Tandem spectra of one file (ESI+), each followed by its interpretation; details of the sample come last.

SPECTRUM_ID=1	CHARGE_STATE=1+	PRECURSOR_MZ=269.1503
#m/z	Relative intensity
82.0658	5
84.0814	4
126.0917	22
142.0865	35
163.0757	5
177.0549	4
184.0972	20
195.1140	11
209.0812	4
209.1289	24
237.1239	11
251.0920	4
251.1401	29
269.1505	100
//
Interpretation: Best ion formula, uncertain: C13H21N2O4+. Estimated probability 0.85. Retention time: 162 s.
Fragment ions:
82.0658 = C5H8N+
84.0814 = C5H10N+
126.0917 = C7H12NO+
142.0865 = C7H12NO2+
163.0757 = C10H11O2+
177.0549 = C10H9O3+ loss of C3H12N2O
184.0972 = C9H14NO3+ loss of C4H7NO
195.1140 = C10H15N2O2+ loss of C3H6O2
209.0812 = C11H13O4+ loss of C2H8N2
209.1289 = C11H17N2O2+ loss of C2H4O2
237.1239 = C12H17N2O3+ loss of CH4O
251.1401 = C13H19N2O3+ loss of H2O
269.1505 = C13H21N2O4+ precursor

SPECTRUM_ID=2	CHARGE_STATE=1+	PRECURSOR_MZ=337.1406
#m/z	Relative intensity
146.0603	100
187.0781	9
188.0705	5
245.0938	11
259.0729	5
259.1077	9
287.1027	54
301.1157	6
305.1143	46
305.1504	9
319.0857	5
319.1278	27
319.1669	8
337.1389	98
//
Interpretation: Not annotated. Retention time: 163 s.

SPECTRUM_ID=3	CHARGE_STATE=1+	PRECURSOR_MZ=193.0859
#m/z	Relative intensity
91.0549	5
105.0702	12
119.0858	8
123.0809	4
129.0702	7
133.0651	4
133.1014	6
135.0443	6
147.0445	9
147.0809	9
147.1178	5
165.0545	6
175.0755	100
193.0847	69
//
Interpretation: Unknown. Retention time: 165 s.

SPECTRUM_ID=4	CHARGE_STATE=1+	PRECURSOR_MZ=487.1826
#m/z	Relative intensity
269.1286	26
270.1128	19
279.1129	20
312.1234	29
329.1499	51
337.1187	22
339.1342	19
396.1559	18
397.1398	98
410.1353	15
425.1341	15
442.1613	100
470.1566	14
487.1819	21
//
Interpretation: Ion C23H27N4O8+, likely [M+H]+ of C23H26N4O8; structure open. Class: Carboxylic acids and derivatives. Estimated probability 0.94. Retention time: 168 s.
Fragment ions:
269.1286 = C16H17N2O2+
270.1128 = C16H16NO3+
279.1129 = C17H15N2O2+
329.1499 = C18H21N2O4+
337.1187 = C19H17N2O4+
339.1342 = C19H19N2O4+
396.1559 = C21H22N3O5+ loss of C2H5NO3
397.1398 = C21H21N2O6+ loss of C2H6N2O2
410.1353 = C21H20N3O6+ loss of C2H7NO2
442.1613 = C22H24N3O7+ loss of CH3NO
470.1566 = C23H24N3O8+ loss of NH3
487.1819 = C23H27N4O8+ precursor

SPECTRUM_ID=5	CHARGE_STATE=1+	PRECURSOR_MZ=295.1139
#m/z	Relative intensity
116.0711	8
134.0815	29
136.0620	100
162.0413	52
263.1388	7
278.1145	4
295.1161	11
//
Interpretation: Ion C11H15N6O4+, likely [M+H]+ of C11H14N6O4; structure open. Estimated probability 0.96. Retention time: 168 s.
Fragment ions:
116.0711 = C5H10NO2+
134.0815 = C5H12NO3+
162.0413 = C6H4N5O+
295.1161 = C11H15N6O4+ precursor
Ranked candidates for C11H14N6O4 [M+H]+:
COC(=O)C(NC(=O)Nc1ncnc2nc[nH]c12)C(C)O (in silico) 21%
not listed 79%

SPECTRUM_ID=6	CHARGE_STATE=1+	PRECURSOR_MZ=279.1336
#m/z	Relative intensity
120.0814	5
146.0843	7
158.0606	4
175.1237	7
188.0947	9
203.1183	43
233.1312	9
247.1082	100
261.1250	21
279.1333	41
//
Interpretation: Ion C14H19N2O4+, likely [M+H]+ of C14H18N2O4; structure open. Estimated probability 0.83. Retention time: 170 s.
Fragment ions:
120.0814 = C8H10N+
158.0606 = C10H8NO+
175.1237 = C11H15N2+
203.1183 = C12H15N2O+ loss of C2H4O3
247.1082 = C13H15N2O3+ loss of CH4O
261.1250 = C14H17N2O3+ loss of H2O
279.1333 = C14H19N2O4+ precursor
Ranked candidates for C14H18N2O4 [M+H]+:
COCC(=O)N(c1c(C)cccc1C)N1CCOC1=O 18%
not listed 82%

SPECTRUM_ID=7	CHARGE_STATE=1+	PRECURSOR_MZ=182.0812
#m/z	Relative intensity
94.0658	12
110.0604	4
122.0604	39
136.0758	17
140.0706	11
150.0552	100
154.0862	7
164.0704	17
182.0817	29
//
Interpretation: Composition C9H12NO3+; not identified further. Estimated probability 1.00. Retention time: 170 s.
Fragment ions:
94.0658 = C6H8N+ loss of C3H4O3
110.0604 = C6H8NO+ loss of C3H4O2
122.0604 = C7H8NO+ loss of C2H4O2
136.0758 = C8H10NO+ loss of CH2O2
140.0706 = C7H10NO2+ loss of C2H2O
150.0552 = C8H8NO2+ loss of CH4O
154.0862 = C8H12NO2+ loss of CO
164.0704 = C9H10NO2+ loss of H2O
182.0817 = C9H12NO3+ precursor

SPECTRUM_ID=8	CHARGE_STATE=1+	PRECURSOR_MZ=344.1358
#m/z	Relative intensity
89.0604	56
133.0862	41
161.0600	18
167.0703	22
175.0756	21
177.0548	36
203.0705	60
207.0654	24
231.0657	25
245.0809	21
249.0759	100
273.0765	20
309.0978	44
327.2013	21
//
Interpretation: Ion C15H22NO8+, likely [M+NH4]+ of C15H18O8; structure open. Estimated probability 0.97. Retention time: 172 s.
Fragment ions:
89.0604 = C4H9O2+
133.0862 = C6H13O3+
161.0600 = C10H9O2+
167.0703 = C9H11O3+
175.0756 = C11H11O2+
177.0548 = C10H9O3+
203.0705 = C12H11O3+
207.0654 = C11H11O4+
231.0657 = C13H11O4+
249.0759 = C13H13O5+ loss of C2H9NO3
273.0765 = C15H13O5+ loss of H9NO3
309.0978 = C15H17O7+ loss of H2O + NH3

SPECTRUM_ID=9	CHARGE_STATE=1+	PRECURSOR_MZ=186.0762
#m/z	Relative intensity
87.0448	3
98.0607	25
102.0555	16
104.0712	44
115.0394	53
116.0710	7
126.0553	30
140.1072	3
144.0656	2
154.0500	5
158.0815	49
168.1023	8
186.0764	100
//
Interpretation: Composition C8H12NO4+; not identified further. Estimated probability 0.99. Retention time: 173 s.
Fragment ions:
87.0448 = C4H7O2+ loss of C4H5NO2
98.0607 = C5H8NO+ loss of C3H4O3
102.0555 = C4H8NO2+ loss of C4H4O2
104.0712 = C4H10NO2+ loss of C4H2O2
115.0394 = C5H7O3+ loss of C3H5NO
116.0710 = C5H10NO2+ loss of C3H2O2
126.0553 = C6H8NO2+ loss of C2H4O2
144.0656 = C6H10NO3+ loss of C2H2O
154.0500 = C7H8NO3+ loss of CH4O
158.0815 = C7H12NO3+ loss of CO
186.0764 = C8H12NO4+ precursor

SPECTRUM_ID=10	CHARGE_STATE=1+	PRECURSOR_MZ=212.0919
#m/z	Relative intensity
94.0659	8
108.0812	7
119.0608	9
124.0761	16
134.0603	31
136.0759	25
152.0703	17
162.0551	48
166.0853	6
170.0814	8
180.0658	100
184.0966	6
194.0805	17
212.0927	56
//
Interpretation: Composition C10H14NO4+; not identified further. Estimated probability 1.00. Retention time: 173 s.
Fragment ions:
94.0659 = C6H8N+
108.0812 = C7H10N+
124.0761 = C7H10NO+ loss of C3H4O3
134.0603 = C8H8NO+ loss of C2H6O3
136.0759 = C8H10NO+ loss of C2H4O3
162.0551 = C9H8NO2+ loss of CH6O2
170.0814 = C8H12NO3+ loss of C2H2O
180.0658 = C9H10NO3+ loss of CH4O
212.0927 = C10H14NO4+ precursor

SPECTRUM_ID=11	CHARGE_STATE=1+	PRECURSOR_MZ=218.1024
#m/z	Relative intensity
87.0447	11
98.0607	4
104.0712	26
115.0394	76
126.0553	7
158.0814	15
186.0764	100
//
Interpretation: Ion C9H16NO5+, likely [M+H]+ of C9H15NO5; structure open. Class: Carboxylic acids and derivatives. Estimated probability 0.95. Retention time: 174 s.
Fragment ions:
87.0447 = C4H7O2+
98.0607 = C5H8NO+
104.0712 = C4H10NO2+
115.0394 = C5H7O3+
126.0553 = C6H8NO2+ loss of C3H8O3
158.0814 = C7H12NO3+ loss of C2H4O2
186.0764 = C8H12NO4+ loss of CH4O
Ranked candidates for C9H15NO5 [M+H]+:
COC(=O)CCC(=O)NC(C)C(=O)OC (in silico) 6%
COC(=O)CCC(=O)N(C)CC(=O)OC 5%
not listed 89%

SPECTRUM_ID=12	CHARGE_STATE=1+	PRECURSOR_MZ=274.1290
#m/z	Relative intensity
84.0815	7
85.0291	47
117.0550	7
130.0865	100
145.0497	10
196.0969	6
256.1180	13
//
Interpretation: Best ion formula, uncertain: C12H20NO6+. Estimated probability 0.82. Retention time: 175 s.
Fragment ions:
84.0815 = C5H10N+
85.0291 = C4H5O2+
117.0550 = C5H9O3+
130.0865 = C6H12NO2+
145.0497 = C6H9O4+
196.0969 = C10H14NO3+ loss of C2H6O3
256.1180 = C12H18NO5+ loss of H2O

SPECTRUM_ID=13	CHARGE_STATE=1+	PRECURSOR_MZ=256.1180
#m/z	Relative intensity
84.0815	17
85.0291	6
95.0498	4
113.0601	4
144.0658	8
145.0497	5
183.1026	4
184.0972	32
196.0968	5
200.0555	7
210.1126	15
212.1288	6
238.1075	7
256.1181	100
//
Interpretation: Composition C12H18NO5+; not identified further. Estimated probability 0.99. Retention time: 175 s.
Fragment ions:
84.0815 = C5H10N+
85.0291 = C4H5O2+
95.0498 = C6H7O+
113.0601 = C6H9O2+
144.0658 = C6H10NO3+
145.0497 = C6H9O4+
183.1026 = C10H15O3+ loss of C2H3NO2
184.0972 = C9H14NO3+ loss of C3H4O2
196.0968 = C10H14NO3+ loss of C2H4O2
200.0555 = C8H10NO5+ loss of C4H8
210.1126 = C11H16NO3+ loss of CH2O2
212.1288 = C11H18NO3+ loss of CO2
238.1075 = C12H16NO4+ loss of H2O
256.1181 = C12H18NO5+ precursor

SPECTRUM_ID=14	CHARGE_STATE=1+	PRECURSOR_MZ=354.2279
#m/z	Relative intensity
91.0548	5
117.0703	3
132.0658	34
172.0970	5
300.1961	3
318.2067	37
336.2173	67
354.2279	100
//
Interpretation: Ion C19H32NO5+, likely [M+H]+ of C19H31NO5; structure open. Class: Benzene and substituted derivatives. Estimated probability 1.00. Retention time: 175 s.
Fragment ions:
91.0548 = C7H7+
117.0703 = C9H9+
132.0658 = C5H10NO3+
172.0970 = C8H14NO3+
300.1961 = C19H26NO2+ loss of 3 H2O
318.2067 = C19H28NO3+ loss of 2 H2O
336.2173 = C19H30NO4+ loss of H2O
354.2279 = C19H32NO5+ precursor

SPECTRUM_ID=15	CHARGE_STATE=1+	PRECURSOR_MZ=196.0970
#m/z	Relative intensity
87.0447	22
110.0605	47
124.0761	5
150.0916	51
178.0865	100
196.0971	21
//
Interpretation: Composition C10H14NO3+; not identified further. Estimated probability 0.99. Retention time: 176 s.
Fragment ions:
87.0447 = C4H7O2+
110.0605 = C6H8NO+ loss of C4H6O2
124.0761 = C7H10NO+ loss of C3H4O2
150.0916 = C9H12NO+ loss of CH2O2
178.0865 = C10H12NO2+ loss of H2O
196.0971 = C10H14NO3+ precursor

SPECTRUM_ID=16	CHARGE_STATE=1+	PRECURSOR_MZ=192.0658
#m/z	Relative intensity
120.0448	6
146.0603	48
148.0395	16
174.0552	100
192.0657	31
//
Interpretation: Composition C10H10NO3+; not identified further. Estimated probability 1.00. Retention time: 178 s.
Fragment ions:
120.0448 = C7H6NO+ loss of C3H4O2
146.0603 = C9H8NO+ loss of CH2O2
148.0395 = C8H6NO2+ loss of C2H4O
174.0552 = C10H8NO2+ loss of H2O
192.0657 = C10H10NO3+ precursor

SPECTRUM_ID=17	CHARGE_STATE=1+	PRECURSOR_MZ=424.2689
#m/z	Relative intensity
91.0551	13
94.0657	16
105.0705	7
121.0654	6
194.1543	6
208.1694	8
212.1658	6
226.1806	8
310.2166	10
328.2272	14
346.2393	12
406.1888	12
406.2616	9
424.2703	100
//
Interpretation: Composition C23H38NO6+; not identified further. Estimated probability 1.00. Retention time: 185 s.
Fragment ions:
91.0551 = C7H7+
94.0657 = C6H8N+
105.0705 = C8H9+
121.0654 = C8H9O+
194.1543 = C12H20NO+
212.1658 = C12H22NO2+
226.1806 = C13H24NO2+
310.2166 = C18H30O4+•
328.2272 = C21H30NO2+ loss of C2H8O4
346.2393 = C21H32NO3+ loss of C2H6O3
406.2616 = C23H36NO5+ loss of H2O
424.2703 = C23H38NO6+ precursor

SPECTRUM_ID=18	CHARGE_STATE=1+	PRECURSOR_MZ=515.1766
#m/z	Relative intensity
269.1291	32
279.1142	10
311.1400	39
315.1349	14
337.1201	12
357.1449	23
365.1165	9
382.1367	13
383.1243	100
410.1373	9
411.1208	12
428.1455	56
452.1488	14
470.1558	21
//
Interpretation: No annotation. Retention time: 190 s.

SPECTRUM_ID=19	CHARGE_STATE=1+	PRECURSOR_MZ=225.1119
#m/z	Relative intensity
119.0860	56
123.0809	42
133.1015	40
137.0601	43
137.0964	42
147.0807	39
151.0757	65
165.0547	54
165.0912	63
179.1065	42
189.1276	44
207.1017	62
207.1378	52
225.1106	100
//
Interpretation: Unassigned. Retention time: 190 s.

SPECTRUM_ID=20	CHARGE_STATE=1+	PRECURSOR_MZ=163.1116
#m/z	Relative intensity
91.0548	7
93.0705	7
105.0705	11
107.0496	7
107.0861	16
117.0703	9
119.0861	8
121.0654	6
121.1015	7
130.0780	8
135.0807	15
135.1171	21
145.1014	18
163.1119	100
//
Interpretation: Composition C11H15O+; not identified further. Estimated probability 1.00. Retention time: 193 s.
Fragment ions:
91.0548 = C7H7+ loss of C4H8O
93.0705 = C7H9+ loss of C4H6O
105.0705 = C8H9+ loss of C3H6O
107.0496 = C7H7O+ loss of C4H8
107.0861 = C8H11+ loss of C3H4O
117.0703 = C9H9+ loss of C2H6O
119.0861 = C9H11+ loss of C2H4O
121.0654 = C8H9O+ loss of C3H6
121.1015 = C9H13+ loss of C2H2O
130.0780 = C10H10+•
135.0807 = C9H11O+ loss of C2H4
135.1171 = C10H15+ loss of CO
145.1014 = C11H13+ loss of H2O
163.1119 = C11H15O+ precursor

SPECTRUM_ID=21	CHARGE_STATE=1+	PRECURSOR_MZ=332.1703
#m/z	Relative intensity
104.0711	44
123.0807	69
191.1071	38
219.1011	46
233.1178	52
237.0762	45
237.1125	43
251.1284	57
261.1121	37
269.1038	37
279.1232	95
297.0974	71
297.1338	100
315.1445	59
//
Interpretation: Composition C15H26NO7+; not identified further. Estimated probability 1.00. Retention time: 194 s.
Fragment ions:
123.0807 = C8H11O+
191.1071 = C12H15O2+
233.1178 = C14H17O3+ loss of CH9NO4
237.0762 = C12H13O5+ loss of C3H13NO2
237.1125 = C13H17O4+ loss of C2H9NO3
251.1284 = C14H19O4+ loss of CH7NO3
269.1038 = C13H17O6+ loss of C2H9NO
279.1232 = C15H19O5+ loss of 2 H2O + NH3
297.1338 = C15H21O6+ loss of H2O + NH3
315.1445 = C15H23O7+ loss of NH3

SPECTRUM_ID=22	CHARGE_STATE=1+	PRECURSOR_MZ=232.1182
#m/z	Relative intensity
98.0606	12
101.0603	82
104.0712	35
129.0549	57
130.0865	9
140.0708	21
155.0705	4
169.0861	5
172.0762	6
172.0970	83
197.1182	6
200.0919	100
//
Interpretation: Ion C10H18NO5+, likely [M+H]+ of C10H17NO5; structure open. Estimated probability 0.94. Retention time: 194 s.
Fragment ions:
98.0606 = C5H8NO+
101.0603 = C5H9O2+
104.0712 = C4H10NO2+
129.0549 = C6H9O3+
130.0865 = C6H12NO2+
140.0708 = C7H10NO2+ loss of C3H8O3
155.0705 = C8H11O3+ loss of C2H7NO2
169.0861 = C9H13O3+ loss of CH5NO2
172.0970 = C8H14NO3+ loss of C2H4O2
200.0919 = C9H14NO4+ loss of CH4O
Ranked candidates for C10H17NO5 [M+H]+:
5-(3-carboxypropylamino)-3-methyl-5-oxopentanoic acid, CC(CC(=O)O)CC(=O)NCCCC(=O)O 19%
not listed 81%

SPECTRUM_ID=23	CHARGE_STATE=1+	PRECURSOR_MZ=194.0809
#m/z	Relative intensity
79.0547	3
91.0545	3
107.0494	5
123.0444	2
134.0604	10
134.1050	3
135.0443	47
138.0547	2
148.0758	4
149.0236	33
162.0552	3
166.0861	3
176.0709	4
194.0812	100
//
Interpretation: Composition C10H12NO3+; not identified further. Estimated probability 0.99. Retention time: 195 s.
Fragment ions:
79.0547 = C6H7+
91.0545 = C7H7+
107.0494 = C7H7O+ loss of C3H5NO2
123.0444 = C7H7O2+ loss of C3H5NO
134.0604 = C8H8NO+ loss of C2H4O2
135.0443 = C8H7O2+ loss of C2H5NO
138.0547 = C7H8NO2+ loss of C3H4O
148.0758 = C9H10NO+ loss of CH2O2
149.0236 = C8H5O3+ loss of C2H7N
162.0552 = C9H8NO2+ loss of CH4O
166.0861 = C9H12NO2+ loss of CO
176.0709 = C10H10NO2+ loss of H2O
194.0812 = C10H12NO3+ precursor
Ranked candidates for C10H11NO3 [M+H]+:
N-acetyl-alpha-phenylglycine, CC(=O)NC(C(=O)O)c1ccccc1 20%
N-[(E)-2-(2,5-dihydroxyphenyl)ethenyl]-N-methylformamide, CN(C=O)C=Cc1cc(O)ccc1O 10%
Phenylacetylglycine, O=C(O)CNC(=O)Cc1ccccc1 5%
not listed 65%

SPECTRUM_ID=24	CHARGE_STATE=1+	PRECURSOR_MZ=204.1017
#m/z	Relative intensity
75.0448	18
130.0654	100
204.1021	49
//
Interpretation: Composition C12H14NO2+; not identified further. Estimated probability 0.99. Retention time: 198 s.
Fragment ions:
75.0448 = C3H7O2+
130.0654 = C9H8N+ loss of C3H6O2
204.1021 = C12H14NO2+ precursor

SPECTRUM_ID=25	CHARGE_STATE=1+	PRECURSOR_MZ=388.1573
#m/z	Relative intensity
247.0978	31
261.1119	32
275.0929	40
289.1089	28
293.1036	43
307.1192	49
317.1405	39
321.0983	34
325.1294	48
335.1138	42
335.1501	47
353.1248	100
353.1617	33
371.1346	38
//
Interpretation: Not annotated. Retention time: 200 s.

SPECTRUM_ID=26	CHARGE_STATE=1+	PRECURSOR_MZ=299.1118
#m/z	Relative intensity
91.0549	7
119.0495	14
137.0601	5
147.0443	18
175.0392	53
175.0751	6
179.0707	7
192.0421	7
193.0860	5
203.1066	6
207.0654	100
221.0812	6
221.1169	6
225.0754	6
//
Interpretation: Ion C14H19O7+, likely [M+H]+ of C14H18O7; structure open. Class: Cinnamic acids and derivatives. Estimated probability 0.97. Retention time: 202 s.
Fragment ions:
91.0549 = C7H7+
119.0495 = C8H7O+
137.0601 = C8H9O2+
147.0443 = C9H7O2+
179.0707 = C10H11O3+
193.0860 = C11H13O3+
203.1066 = C13H15O2+ loss of CH4O5
207.0654 = C11H11O4+ loss of C3H8O3
221.0812 = C12H13O4+ loss of C2H6O3
Ranked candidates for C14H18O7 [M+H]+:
COc1cc(C=CC(=O)OC(CO)CO)cc(OC)c1O 9%
COc1cc(C=CC(=O)OCC(O)CO)cc(OC)c1O (in silico) 3%
not listed 88%

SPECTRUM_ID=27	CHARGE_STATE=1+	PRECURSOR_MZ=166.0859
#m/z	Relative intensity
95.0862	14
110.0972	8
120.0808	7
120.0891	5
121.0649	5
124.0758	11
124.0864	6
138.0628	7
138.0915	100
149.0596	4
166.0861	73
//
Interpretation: Composition C9H12NO2+; not identified further. Estimated probability 1.00. Retention time: 202 s.
Fragment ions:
95.0862 = C7H11+ loss of C2HNO2
110.0972 = C7H12N+ loss of C2O2
120.0808 = C8H10N+ loss of CH2O2
121.0649 = C8H9O+ loss of CH3NO
124.0758 = C7H10NO+ loss of C2H2O
138.0915 = C8H12NO+ loss of CO
149.0596 = C9H9O2+ loss of NH3
166.0861 = C9H12NO2+ precursor

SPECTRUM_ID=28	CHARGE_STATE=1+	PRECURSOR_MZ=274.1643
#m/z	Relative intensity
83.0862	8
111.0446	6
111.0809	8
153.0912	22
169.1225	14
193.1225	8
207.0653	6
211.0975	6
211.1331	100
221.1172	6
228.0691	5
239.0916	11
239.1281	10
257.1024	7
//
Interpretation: Ion C13H24NO5+, likely [M+NH4]+ of C13H20O5; structure open. Estimated probability 0.94. Retention time: 203 s.
Fragment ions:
83.0862 = C6H11+
111.0446 = C6H7O2+
111.0809 = C7H11O+
153.0912 = C9H13O2+
169.1225 = C10H17O2+
193.1225 = C12H17O2+ loss of CH7NO3
211.0975 = C11H15O4+ loss of C2H9NO
211.1331 = C12H19O3+ loss of CH5NO2
239.1281 = C13H19O4+ loss of H2O + NH3

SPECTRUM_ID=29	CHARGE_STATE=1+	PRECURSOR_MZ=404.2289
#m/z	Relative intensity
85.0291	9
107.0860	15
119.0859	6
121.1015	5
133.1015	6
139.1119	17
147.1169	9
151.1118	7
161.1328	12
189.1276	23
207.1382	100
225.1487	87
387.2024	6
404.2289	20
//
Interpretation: Ion C19H34NO8+, likely [M+NH4]+ of C19H30O8; structure open. Estimated probability 0.87. Retention time: 204 s.
Fragment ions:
85.0291 = C4H5O2+
107.0860 = C8H11+
119.0859 = C9H11+
121.1015 = C9H13+
133.1015 = C10H13+
139.1119 = C9H15O+
147.1169 = C11H15+
151.1118 = C10H15O+
161.1328 = C12H17+
189.1276 = C13H17O+
207.1382 = C13H19O2+
225.1487 = C13H21O3+
387.2024 = C19H31O8+ loss of NH3
404.2289 = C19H34NO8+ precursor

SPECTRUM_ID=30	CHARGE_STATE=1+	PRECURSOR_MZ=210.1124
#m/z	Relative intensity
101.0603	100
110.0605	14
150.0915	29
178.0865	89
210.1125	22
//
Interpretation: Ion C11H16NO3+, likely [M+H]+ of C11H15NO3; structure open. Estimated probability 0.90. Retention time: 204 s.
Fragment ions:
101.0603 = C5H9O2+
110.0605 = C6H8NO+
150.0915 = C9H12NO+ loss of C2H4O2
178.0865 = C10H12NO2+ loss of CH4O
210.1125 = C11H16NO3+ precursor

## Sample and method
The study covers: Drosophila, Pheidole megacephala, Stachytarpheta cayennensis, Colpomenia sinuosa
Instrument: Q Exactive
Run details: latitude and longitude as deposited: 21.63 N, 158.05 W; method: C18 reverse phase, positive mode, Q Exactive; extract: methanol (100%); material: seawater dissolved organic matter
Dataset: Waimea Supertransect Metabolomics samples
